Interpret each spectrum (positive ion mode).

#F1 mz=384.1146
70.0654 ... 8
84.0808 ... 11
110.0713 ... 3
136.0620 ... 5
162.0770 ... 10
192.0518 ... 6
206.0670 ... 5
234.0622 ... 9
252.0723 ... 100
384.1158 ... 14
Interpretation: Putatively S-N6-succinyladenosine (C14H17N5O8, [M+H]+): O=C(O)CC(Nc1ncnc2c1ncn2C1OC(CO)C(O)C1O)C(=O)O. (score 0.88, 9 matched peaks). It comes off at 0.6 min.
Annotated peaks: m/z 136.0620 C5H6N5+ protonated adenine | m/z 162.0770 C7H8N5+ | m/z 192.0518 C7H6N5O2+ | m/z 206.0670 C8H8N5O2+ | m/z 234.0622 C9H8N5O3+ | m/z 252.0723 C9H10N5O4+ from *n1cnc2c(NC(CC(=O)O)C(=O)O)ncnc21 | m/z 384.1158 C14H18N5O8+ (precursor)

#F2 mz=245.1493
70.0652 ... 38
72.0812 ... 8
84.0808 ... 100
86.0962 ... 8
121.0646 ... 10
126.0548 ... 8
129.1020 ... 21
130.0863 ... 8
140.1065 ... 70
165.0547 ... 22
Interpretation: Ion C11H21N2O4+, likely [M+H]+ of C11H20N2O4; structure open. Confidence 0.94. It comes off at 0.8 min.
Annotated peaks: m/z 70.0652 C4H8N+ | m/z 72.0812 C4H10N+ | m/z 84.0808 C5H10N+ | m/z 86.0962 C5H12N+ | m/z 121.0646 C8H9O+ | m/z 126.0548 C6H8NO2+ | m/z 129.1020 C6H13N2O+ | m/z 130.0863 C6H12NO2+ | m/z 140.1065 C8H14NO+
Chance of each structure for C11H20N2O4 [M+H]+: 2-acetamido-6-(propanoylamino)hexanoic acid, CCC(=O)NCCCCC(NC(C)=O)C(=O)O (in silico): 0.22 | none of these: 0.78

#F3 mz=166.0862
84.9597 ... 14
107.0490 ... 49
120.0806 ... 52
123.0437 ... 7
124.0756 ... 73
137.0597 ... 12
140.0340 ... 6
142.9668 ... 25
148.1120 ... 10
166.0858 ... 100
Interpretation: Ion C9H12NO2+, likely [M+H]+ of C9H11NO2; structure open. Confidence 0.94. It comes off at 0.8 min.
Annotated peaks: m/z 107.0490 C7H7O+ loss of C2H5NO | m/z 120.0806 C8H10N+ loss of CH2O2 | m/z 123.0437 C7H7O2+ loss of C2H5N | m/z 124.0756 C7H10NO+ loss of C2H2O | m/z 137.0597 C8H9O2+ loss of CH3N | m/z 166.0858 C9H12NO2+ (precursor)
Chance of each structure for C9H11NO2 [M+H]+: N-(4-hydroxy-2-methylphenyl)acetamide, CC(=O)Nc1ccc(O)cc1C: 0.35 | none of these: 0.65

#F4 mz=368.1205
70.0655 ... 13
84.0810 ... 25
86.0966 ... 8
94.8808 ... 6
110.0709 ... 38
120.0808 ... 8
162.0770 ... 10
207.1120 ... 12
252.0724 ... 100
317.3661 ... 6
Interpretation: Ion C14H18N5O7+, likely [M+H]+ of C14H17N5O7; structure open. Confidence 0.96. It comes off at 0.7 min.
Annotated peaks: m/z 70.0655 C4H8N+ | m/z 84.0810 C5H10N+ | m/z 86.0966 C5H12N+ | m/z 110.0709 C5H8N3+ | m/z 120.0808 C8H10N+ | m/z 162.0770 C7H8N5+ | m/z 207.1120 C11H15N2O2+ | m/z 252.0724 C9H10N5O4+
Chance of each structure for C14H17N5O7 [M+H]+: O=C(O)CC(Nc1ncnc2c1ncn2C1CC(O)C(CO)O1)C(=O)O (in silico): 0.20 | none of these: 0.80

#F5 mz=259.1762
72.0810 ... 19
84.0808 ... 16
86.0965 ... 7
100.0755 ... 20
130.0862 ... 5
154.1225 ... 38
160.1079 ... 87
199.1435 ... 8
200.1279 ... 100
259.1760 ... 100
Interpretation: Ion C11H23N4O3+, likely [M+H]+ of C11H22N4O3; structure open. Confidence 0.97. It comes off at 1.0 min.
Annotated peaks: m/z 72.0810 C4H10N+ | m/z 84.0808 C5H10N+ | m/z 86.0965 C5H12N+ | m/z 100.0755 C5H10NO+ | m/z 130.0862 C6H12NO2+ | m/z 154.1225 C9H16NO+ | m/z 160.1079 C6H14N3O2+ loss of C5H9NO | m/z 199.1435 C10H19N2O2+ loss of CH4N2O | m/z 200.1279 C10H18NO3+ loss of CH5N3 | m/z 259.1760 C11H23N4O3+ (precursor)
Chance of each structure for C11H22N4O3 [M+H]+: CC(C)C(NC(=O)CCCCNC(=N)N)C(=O)O (in silico): 0.19 | none of these: 0.81

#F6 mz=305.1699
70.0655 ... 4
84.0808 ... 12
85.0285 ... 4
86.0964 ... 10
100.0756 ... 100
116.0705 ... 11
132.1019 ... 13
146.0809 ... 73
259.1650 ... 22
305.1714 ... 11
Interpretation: Ion C13H25N2O6+, likely [M+H]+ of C13H24N2O6; structure open. Confidence 1.00. It comes off at 1.0 min.
Annotated peaks: m/z 70.0655 C4H8N+ | m/z 84.0808 C5H10N+ | m/z 85.0285 C4H5O2+ | m/z 86.0964 C5H12N+ | m/z 100.0756 C5H10NO+ | m/z 116.0705 C5H10NO2+ | m/z 132.1019 C6H14NO2+ | m/z 146.0809 C6H12NO3+ | m/z 259.1650 C12H23N2O4+ loss of CH2O2 | m/z 305.1714 C13H25N2O6+ (precursor)
Chance of each structure for C13H24N2O6 [M+H]+: CCC(C)C(NC(=O)C(NC(C)C(=O)O)C(C)O)C(=O)O (in silico): 0.05 | CCC(C)C(NC(=O)C(C)NC(C(=O)O)C(C)O)C(=O)O (in silico): 0.05 | none of these: 0.90

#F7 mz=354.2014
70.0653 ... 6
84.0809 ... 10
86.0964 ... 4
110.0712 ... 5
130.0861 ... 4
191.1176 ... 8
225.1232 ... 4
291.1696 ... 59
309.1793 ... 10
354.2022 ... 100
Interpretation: Best ion formula, uncertain: C17H28N3O5+. Confidence 0.64. It comes off at 0.6 min.
Annotated peaks: m/z 70.0653 C4H8N+ | m/z 84.0809 C5H10N+ | m/z 86.0964 C5H12N+ | m/z 110.0712 C5H8N3+ | m/z 130.0861 C6H12NO2+ | m/z 191.1176 C11H15N2O+ | m/z 225.1232 C11H17N2O3+ | m/z 291.1696 C16H23N2O3+ loss of CH5NO2 | m/z 309.1793 C16H25N2O4+ loss of CH3NO | m/z 354.2022 C17H28N3O5+ (precursor)

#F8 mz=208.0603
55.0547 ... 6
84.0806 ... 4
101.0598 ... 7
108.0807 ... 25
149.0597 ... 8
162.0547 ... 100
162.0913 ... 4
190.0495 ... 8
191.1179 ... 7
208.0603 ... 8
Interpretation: Ion C10H10NO4+, likely [M+H]+ of C10H9NO4; structure open. Confidence 0.91. It comes off at 0.7 min.
Annotated peaks: m/z 55.0547 C4H7+ | m/z 108.0807 C7H10N+ loss of C3O4 | m/z 149.0597 C9H9O2+ loss of CHNO2 | m/z 162.0547 C9H8NO2+ loss of CH2O2 | m/z 190.0495 C10H8NO3+ loss of H2O | m/z 208.0603 C10H10NO4+ (precursor)

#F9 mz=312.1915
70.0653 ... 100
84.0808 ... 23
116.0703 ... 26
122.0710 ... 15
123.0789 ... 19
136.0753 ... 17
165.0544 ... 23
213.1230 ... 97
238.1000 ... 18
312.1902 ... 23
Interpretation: Ion C15H26N3O4+, likely [M+H]+ of C15H25N3O4; structure open. Confidence 0.92. It comes off at 0.6 min.
Annotated peaks: m/z 70.0653 C4H8N+ | m/z 84.0808 C5H10N+ | m/z 116.0703 C5H10NO2+ | m/z 122.0710 C6H8N3+ | m/z 123.0789 C6H9N3+• | m/z 136.0753 C8H10NO+ | m/z 165.0544 C9H9O3+ | m/z 213.1230 C10H17N2O3+ loss of C5H9NO | m/z 312.1902 C15H26N3O4+ (precursor)
Chance of each structure for C15H25N3O4 [M+H]+: NCCCCC(=O)N1CCCC1C(=O)N1CCCC1C(=O)O (in silico): 0.16 | Val-pro-pro, CC(C)C(N)C(=O)N1CCCC1C(=O)N1CCCC1C(=O)O: 0.08 | none of these: 0.76

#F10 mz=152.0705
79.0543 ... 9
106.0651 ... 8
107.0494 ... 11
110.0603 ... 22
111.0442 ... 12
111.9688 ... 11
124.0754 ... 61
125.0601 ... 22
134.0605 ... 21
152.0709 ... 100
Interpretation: The ion is C8H10NO2+. Confidence 1.00. It comes off at 0.9 min.
Annotated peaks: m/z 79.0543 C6H7+ loss of C2H3NO2 | m/z 106.0651 C7H8N+ loss of CH2O2 | m/z 107.0494 C7H7O+ loss of CH3NO | m/z 110.0603 C6H8NO+ loss of C2H2O | m/z 111.0442 C6H7O2+ loss of C2H3N | m/z 124.0754 C7H10NO+ loss of CO | m/z 125.0601 C7H9O2+ loss of HCN | m/z 134.0605 C8H8NO+ loss of H2O | m/z 152.0709 C8H10NO2+ (precursor)

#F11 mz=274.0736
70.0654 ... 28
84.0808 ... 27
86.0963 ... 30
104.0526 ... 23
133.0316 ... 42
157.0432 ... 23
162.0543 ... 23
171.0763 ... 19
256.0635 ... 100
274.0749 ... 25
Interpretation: Ion C11H16NO5S+, likely [M+H]+ of C11H15NO5S; structure open. Confidence 0.93. It comes off at 0.6 min.
Annotated peaks: m/z 70.0654 C4H8N+ | m/z 84.0808 C5H10N+ | m/z 86.0963 C5H12N+ | m/z 104.0526 C4H10NS+ | m/z 133.0316 C5H9O2S+ | m/z 162.0543 C9H8NO2+ | m/z 256.0635 C11H14NO4S+ loss of H2O | m/z 274.0749 C11H16NO5S+ (precursor)
Chance of each structure for C11H15NO5S [M+H]+: CSCCC(NC(=O)c1ccc(CO)o1)C(=O)O (in silico): 0.16 | none of these: 0.84

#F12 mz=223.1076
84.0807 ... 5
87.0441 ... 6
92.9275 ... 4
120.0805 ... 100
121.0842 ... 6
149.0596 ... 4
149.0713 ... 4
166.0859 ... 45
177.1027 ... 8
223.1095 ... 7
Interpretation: Putatively Glycyl-L-phenylalanine (C11H14N2O3, [M+H]+): O=C(CN)NC(Cc1ccccc1)C(=O)O. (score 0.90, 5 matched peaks). It comes off at 0.9 min.
Annotated peaks: m/z 120.0805 C8H10N+ phenylalanine immonium | m/z 149.0596 C9H9O2+ from *C(Cc1ccccc1)C(=O)O | m/z 166.0859 C9H12NO2+ from *NC(Cc1ccccc1)C(=O)O | m/z 177.1027 C10H13N2O+ loss of CH2O2 | m/z 223.1095 C11H15N2O3+ (precursor)

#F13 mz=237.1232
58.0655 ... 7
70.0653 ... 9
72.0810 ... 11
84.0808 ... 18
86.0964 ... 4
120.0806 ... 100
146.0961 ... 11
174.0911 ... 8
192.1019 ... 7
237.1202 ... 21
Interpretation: Ion C12H17N2O3+, likely [M+H]+ of C12H16N2O3; structure open. Confidence 0.82. It comes off at 0.6 min.
Annotated peaks: m/z 58.0655 C3H8N+ | m/z 70.0653 C4H8N+ | m/z 72.0810 C4H10N+ | m/z 84.0808 C5H10N+ | m/z 86.0964 C5H12N+ | m/z 120.0806 C8H10N+ | m/z 146.0961 C10H12N+ loss of C2H5NO3 | m/z 174.0911 C11H12NO+ loss of CH5NO2 | m/z 192.1019 C11H14NO2+ loss of CH3NO

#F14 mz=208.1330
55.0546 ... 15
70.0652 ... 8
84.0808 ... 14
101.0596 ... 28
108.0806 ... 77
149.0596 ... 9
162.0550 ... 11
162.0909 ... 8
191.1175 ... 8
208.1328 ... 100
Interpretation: The ion is C12H18NO2+. Confidence 1.00. It comes off at 0.6 min.
Annotated peaks: m/z 55.0546 C4H7+ | m/z 70.0652 C4H8N+ | m/z 84.0808 C5H10N+ | m/z 101.0596 C5H9O2+ | m/z 108.0806 C7H10N+ | m/z 149.0596 C9H9O2+ loss of C3H9N | m/z 162.0909 C10H12NO+ loss of C2H6O | m/z 208.1328 C12H18NO2+ (precursor)

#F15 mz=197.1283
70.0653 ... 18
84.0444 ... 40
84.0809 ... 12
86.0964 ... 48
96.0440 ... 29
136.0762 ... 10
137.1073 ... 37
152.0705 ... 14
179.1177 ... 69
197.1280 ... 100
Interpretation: The ion is C10H17N2O2+. Confidence 0.99. It comes off at 0.7 min.
Annotated peaks: m/z 70.0653 C4H8N+ | m/z 84.0444 C4H6NO+ | m/z 84.0809 C5H10N+ | m/z 86.0964 C5H12N+ | m/z 96.0440 C5H6NO+ | m/z 136.0762 C8H10NO+ loss of C2H7NO | m/z 137.1073 C8H13N2+ loss of C2H4O2 | m/z 152.0705 C8H10NO2+ loss of C2H7N | m/z 179.1177 C10H15N2O+ loss of H2O | m/z 197.1280 C10H17N2O2+ (precursor)

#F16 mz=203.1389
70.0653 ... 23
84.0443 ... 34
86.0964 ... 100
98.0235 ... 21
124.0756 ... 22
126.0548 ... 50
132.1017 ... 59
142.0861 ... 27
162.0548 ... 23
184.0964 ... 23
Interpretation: Ion C9H19N2O3+, likely [M+H]+ of C9H18N2O3; structure open. Confidence 0.93. It comes off at 0.6 min.
Annotated peaks: m/z 70.0653 C4H8N+ | m/z 84.0443 C4H6NO+ | m/z 86.0964 C5H12N+ | m/z 98.0235 C4H4NO2+ | m/z 124.0756 C7H10NO+ loss of C2H9NO2 | m/z 126.0548 C6H8NO2+ loss of C3H11NO | m/z 132.1017 C6H14NO2+ loss of C3H5NO | m/z 142.0861 C7H12NO2+ loss of C2H7NO

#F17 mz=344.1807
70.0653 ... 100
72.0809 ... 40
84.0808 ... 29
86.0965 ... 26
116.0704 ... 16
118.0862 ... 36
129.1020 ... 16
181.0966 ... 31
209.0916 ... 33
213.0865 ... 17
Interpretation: Ion C15H26N3O6+, likely [M+H]+ of C15H25N3O6; structure open. Confidence 0.95. It comes off at 0.6 min.
Annotated peaks: m/z 70.0653 C4H8N+ | m/z 72.0809 C4H10N+ | m/z 84.0808 C5H10N+ | m/z 86.0965 C5H12N+ | m/z 116.0704 C5H10NO2+ | m/z 118.0862 C5H12NO2+ | m/z 129.1020 C6H13N2O+ | m/z 181.0966 C9H13N2O2+ | m/z 209.0916 C10H13N2O3+ | m/z 213.0865 C9H13N2O4+
Chance of each structure for C15H25N3O6 [M+H]+: Glu-Pro-Val, CC(C)C(NC(=O)C1CCCN1C(=O)C(N)CCC(=O)O)C(=O)O: 0.25 | Glu-Val-Pro, CC(C)C(NC(=O)C(N)CCC(=O)O)C(=O)N1CCCC1C(=O)O: 0.12 | none of these: 0.63

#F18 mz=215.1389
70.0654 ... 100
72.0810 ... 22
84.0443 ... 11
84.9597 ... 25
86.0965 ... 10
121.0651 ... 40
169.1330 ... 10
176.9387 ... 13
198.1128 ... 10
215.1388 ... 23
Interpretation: The ion is C10H19N2O3+. Confidence 0.98. It comes off at 0.9 min.
Annotated peaks: m/z 70.0654 C4H8N+ | m/z 72.0810 C4H10N+ | m/z 84.0443 C4H6NO+ | m/z 86.0965 C5H12N+ | m/z 121.0651 C8H9O+ loss of C2H10N2O2 | m/z 169.1330 C9H17N2O+ loss of CH2O2 | m/z 198.1128 C10H16NO3+ loss of NH3 | m/z 215.1388 C10H19N2O3+ (precursor)

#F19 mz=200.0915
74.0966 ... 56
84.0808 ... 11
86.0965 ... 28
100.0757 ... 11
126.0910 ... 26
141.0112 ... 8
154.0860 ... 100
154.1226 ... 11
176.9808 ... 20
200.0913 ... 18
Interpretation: The ion is C9H14NO4+. Confidence 1.00. It comes off at 1.0 min.
Annotated peaks: m/z 84.0808 C5H10N+ | m/z 86.0965 C5H12N+ | m/z 100.0757 C5H10NO+ | m/z 126.0910 C7H12NO+ loss of C2H2O3 | m/z 154.0860 C8H12NO2+ loss of CH2O2 | m/z 200.0913 C9H14NO4+ (precursor)
Chance of each structure for C9H13NO4 [M+H]+: 1-(2-oxopropanoyl)piperidine-2-carboxylic acid, CC(=O)C(=O)N1CCCCC1C(=O)O: 0.24 | 1-(2-oxobutanoyl)pyrrolidine-2-carboxylic acid, CCC(=O)C(=O)N1CCCC1C(=O)O: 0.06 | none of these: 0.70

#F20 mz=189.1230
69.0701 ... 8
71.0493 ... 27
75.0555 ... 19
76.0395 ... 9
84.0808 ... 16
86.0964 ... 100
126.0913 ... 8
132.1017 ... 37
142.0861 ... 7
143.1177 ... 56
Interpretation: Ion C8H17N2O3+, likely [M+H]+ of C8H16N2O3; structure open. Confidence 0.91. It comes off at 0.6 min.
Annotated peaks: m/z 69.0701 C5H9+ | m/z 71.0493 C4H7O+ | m/z 75.0555 C2H7N2O+ | m/z 76.0395 C2H6NO2+ | m/z 84.0808 C5H10N+ | m/z 86.0964 C5H12N+ | m/z 126.0913 C7H12NO+ loss of CH5NO2 | m/z 132.1017 C6H14NO2+ loss of C2H3NO | m/z 142.0861 C7H12NO2+ loss of CH5NO | m/z 143.1177 C7H15N2O+ loss of CH2O2
Chance of each structure for C8H16N2O3 [M+H]+: Gly-Ile, CCC(C)C(NC(=O)CN)C(=O)O: 0.14 | Gly-Leu, CC(C)CC(NC(=O)CN)C(=O)O: 0.12 | none of these: 0.74

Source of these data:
Source: Mus musculus
Instrument: Q Exactive
Time: necropsy
Strain: C57BL/6N
Material: stool
Latitude and longitude as deposited: 42.06 N, 87.67 W
Treatment: MV
Sleep: sleep deprivation
Method: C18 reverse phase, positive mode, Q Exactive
Extract: methanol-water (1:1)
Study: ONR Primary - Stool
